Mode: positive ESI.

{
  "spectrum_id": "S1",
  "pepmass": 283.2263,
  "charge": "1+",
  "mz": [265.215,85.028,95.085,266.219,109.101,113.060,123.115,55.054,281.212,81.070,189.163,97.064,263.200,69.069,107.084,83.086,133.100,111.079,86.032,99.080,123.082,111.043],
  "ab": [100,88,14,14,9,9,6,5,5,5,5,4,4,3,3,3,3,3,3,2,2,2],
  "annotation": ["C17H29O2+ (loss of H2O)","C4H5O2+","C7H11+","","C8H13+","C6H9O2+","","C4H7+","","C6H9+","","C6H9O+","","","","","","","","","",""]
}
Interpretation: Ion formula C17H31O3+; adduct and structure open. (p = 0.99). It comes off at 9.0 min.

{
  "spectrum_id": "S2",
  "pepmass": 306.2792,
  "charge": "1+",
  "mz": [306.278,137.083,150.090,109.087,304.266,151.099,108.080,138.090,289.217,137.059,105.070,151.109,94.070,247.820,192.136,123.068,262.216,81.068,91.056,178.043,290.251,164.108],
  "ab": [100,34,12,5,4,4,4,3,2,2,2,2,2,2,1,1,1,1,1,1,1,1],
  "annotation": ["precursor","C8H11NO+•","C9H12NO+","","","C9H13NO+•","","C8H12NO+","","","C8H9+","","","","","","","","","","",""]
}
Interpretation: C20H36NO+; most likely C20H35NO as [M+H]+. No structure assigned. (p = 0.90). It comes off at 9.0 min.

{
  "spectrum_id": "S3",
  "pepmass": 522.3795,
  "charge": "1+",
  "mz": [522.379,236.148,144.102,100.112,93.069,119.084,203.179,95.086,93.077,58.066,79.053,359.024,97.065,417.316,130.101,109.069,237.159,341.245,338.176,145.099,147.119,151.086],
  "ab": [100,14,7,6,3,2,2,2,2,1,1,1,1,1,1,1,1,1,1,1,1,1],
  "annotation": ["precursor","C10H22NO5+","C7H14NO2+","C6H14N+","C7H9+","","C15H23+","C7H11+","","","C6H7+","","C6H9O+","","","","","","","","",""]
}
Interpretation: lyso-DGTS or lyso-DGTA betaine lipid; LDGTS 20:4; C30H51NO6; [M+H]+. It comes off at 9.2 min.

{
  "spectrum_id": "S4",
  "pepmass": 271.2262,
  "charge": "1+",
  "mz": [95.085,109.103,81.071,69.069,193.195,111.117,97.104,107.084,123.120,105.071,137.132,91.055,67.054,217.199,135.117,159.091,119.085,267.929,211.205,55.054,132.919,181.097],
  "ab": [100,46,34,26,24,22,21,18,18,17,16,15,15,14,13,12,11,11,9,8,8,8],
  "annotation": ["C7H11+","","C6H9+","C5H9+","C14H25+ (loss of C2H6O3)","C8H15+","","","","","C10H17+","C7H7+","C5H7+","","C10H15+","","C9H11+","","C14H27O+ (loss of C2H4O2)","C4H7+","",""]
}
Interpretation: Ion formula C16H31O3+; adduct and structure open. Another ion of the same compound would help confirm this. (p = 0.98). It comes off at 9.2 min.

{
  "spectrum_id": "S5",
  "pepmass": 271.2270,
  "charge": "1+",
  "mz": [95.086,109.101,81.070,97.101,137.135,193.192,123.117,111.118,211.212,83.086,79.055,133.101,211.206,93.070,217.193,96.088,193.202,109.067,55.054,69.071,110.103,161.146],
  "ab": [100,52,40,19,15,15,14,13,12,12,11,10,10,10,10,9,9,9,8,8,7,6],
  "annotation": ["C7H11+","C8H13+","C6H9+","C7H13+","","","C9H15+","C8H15+","","C6H11+","C6H7+","C10H13+","C14H27O+ (loss of C2H4O2)","C7H9+","","","","","C4H7+","","",""]
}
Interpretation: C16H31O3+; most likely C16H30O3 as [M+H]+. No structure assigned. (p = 0.77). It comes off at 9.2 min.

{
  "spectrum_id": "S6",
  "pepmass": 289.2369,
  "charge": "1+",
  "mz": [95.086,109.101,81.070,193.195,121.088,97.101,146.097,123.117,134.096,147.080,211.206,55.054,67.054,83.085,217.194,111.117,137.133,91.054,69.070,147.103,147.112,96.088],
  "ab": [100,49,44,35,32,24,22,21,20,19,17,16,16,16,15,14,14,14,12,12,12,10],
  "annotation": ["C7H11+","C8H13+","C6H9+","C14H25+ (loss of C2H8O4)","","C7H13+","","C9H15+","","","C14H27O+ (loss of C2H6O3)","C4H7+","C5H7+","C6H11+","C16H25+ (loss of H8O4)","C8H15+","C10H17+","C7H7+","C5H9+","","",""]
}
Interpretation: C16H33O4+; most likely C16H32O4 as [M+H]+. No structure assigned. (p = 0.94). It comes off at 9.3 min.

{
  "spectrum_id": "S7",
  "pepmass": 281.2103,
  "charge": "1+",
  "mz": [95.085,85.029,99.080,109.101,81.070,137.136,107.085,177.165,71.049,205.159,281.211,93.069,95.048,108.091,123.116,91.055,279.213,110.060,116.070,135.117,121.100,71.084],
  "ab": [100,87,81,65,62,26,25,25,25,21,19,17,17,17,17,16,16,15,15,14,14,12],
  "annotation": ["C7H11+","C4H5O2+","C6H11O+","C8H13+","C6H9+","","C8H11+","","C4H7O+","C14H21O+ (loss of C3H8O2)","precursor","C7H9+","C6H7O+","","C9H15+","","","","","C10H15+","C9H13+",""]
}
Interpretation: Ion formula C17H29O3+; adduct and structure open. (p = 0.94). It comes off at 9.4 min.

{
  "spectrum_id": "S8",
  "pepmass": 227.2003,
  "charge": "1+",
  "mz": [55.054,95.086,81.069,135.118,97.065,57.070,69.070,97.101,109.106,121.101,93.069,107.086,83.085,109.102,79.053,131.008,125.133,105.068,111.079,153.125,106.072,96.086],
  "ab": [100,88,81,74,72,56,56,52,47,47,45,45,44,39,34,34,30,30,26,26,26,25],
  "annotation": ["C4H7+","C7H11+","C6H9+","","C6H9O+","C4H9+","C5H9+","C7H13+","","C9H13+","C7H9+","C8H11+","C6H11+","C8H13+","C6H7+","","C9H17+","","","","",""]
}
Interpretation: Ion formula C14H27O2+; adduct and structure open. (p = 1.00). It comes off at 9.5 min.
Chance of each structure for C14H28O3 [M+H-H2O]+: hydroxytetradecanoate, CCCCCCCCCCCC(O)CC(=O)O 6%; something else 94%

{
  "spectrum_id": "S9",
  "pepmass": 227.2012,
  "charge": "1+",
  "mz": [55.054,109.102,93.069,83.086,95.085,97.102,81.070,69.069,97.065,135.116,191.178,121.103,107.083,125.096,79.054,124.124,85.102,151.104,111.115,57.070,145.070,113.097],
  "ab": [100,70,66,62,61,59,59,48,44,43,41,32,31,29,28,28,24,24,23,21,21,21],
  "annotation": ["C4H7+","C8H13+","C7H9+","C6H11+","C7H11+","C7H13+","C6H9+","C5H9+","C6H9O+","","C14H23+ (loss of 2 H2O)","","","C8H13O+","C6H7+","","C6H13+","","","C4H9+","",""]
}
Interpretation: C14H27O2+; most likely C14H26O2 as [M+H]+. No structure assigned. (p = 0.94). It comes off at 9.5 min.

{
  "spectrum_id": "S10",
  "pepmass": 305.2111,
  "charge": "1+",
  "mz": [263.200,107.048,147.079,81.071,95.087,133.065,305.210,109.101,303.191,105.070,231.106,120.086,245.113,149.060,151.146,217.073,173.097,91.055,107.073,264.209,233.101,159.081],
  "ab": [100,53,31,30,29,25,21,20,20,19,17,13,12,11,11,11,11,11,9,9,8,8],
  "annotation": ["C17H27O2+ (loss of C2H2O)","C7H7O+","","C6H9+","","C9H9O+","precursor","C8H13+","","C8H9+","","","","C9H9O2+","","","C12H13O+","C7H7+","","","","C11H11O+"]
}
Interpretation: Ion formula C19H29O3+; adduct and structure open. (p = 0.94). It comes off at 9.5 min.

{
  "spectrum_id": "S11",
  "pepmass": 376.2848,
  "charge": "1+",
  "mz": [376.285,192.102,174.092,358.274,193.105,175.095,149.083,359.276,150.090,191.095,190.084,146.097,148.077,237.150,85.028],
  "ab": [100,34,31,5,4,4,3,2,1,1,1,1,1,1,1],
  "annotation": ["precursor","C11H14NO2+","C11H12NO+","C23H36NO2+ (loss of H2O)","","","","","","","","","","",""]
}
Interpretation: Best ion formula, uncertain: C23H38NO3+. (p = 0.83). It comes off at 9.5 min.

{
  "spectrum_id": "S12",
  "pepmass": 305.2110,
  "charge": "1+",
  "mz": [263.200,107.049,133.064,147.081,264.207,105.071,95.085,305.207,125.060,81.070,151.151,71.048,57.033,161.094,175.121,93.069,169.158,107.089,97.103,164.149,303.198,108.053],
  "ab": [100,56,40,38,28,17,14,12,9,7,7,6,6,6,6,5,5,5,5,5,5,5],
  "annotation": ["C17H27O2+ (loss of C2H2O)","C7H7O+","C9H9O+","C10H11O+","","C8H9+","C7H11+","","C7H9O2+","C6H9+","","C4H7O+","C3H5O+","","","","C11H21O+","","","","",""]
}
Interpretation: C19H29O3+; most likely C19H28O3 as [M+H]+. No structure assigned. (p = 0.93). It comes off at 9.5 min.

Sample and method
Species: Dictyotales
Instrument: UHPLC-ESI-MS qTof
Preparation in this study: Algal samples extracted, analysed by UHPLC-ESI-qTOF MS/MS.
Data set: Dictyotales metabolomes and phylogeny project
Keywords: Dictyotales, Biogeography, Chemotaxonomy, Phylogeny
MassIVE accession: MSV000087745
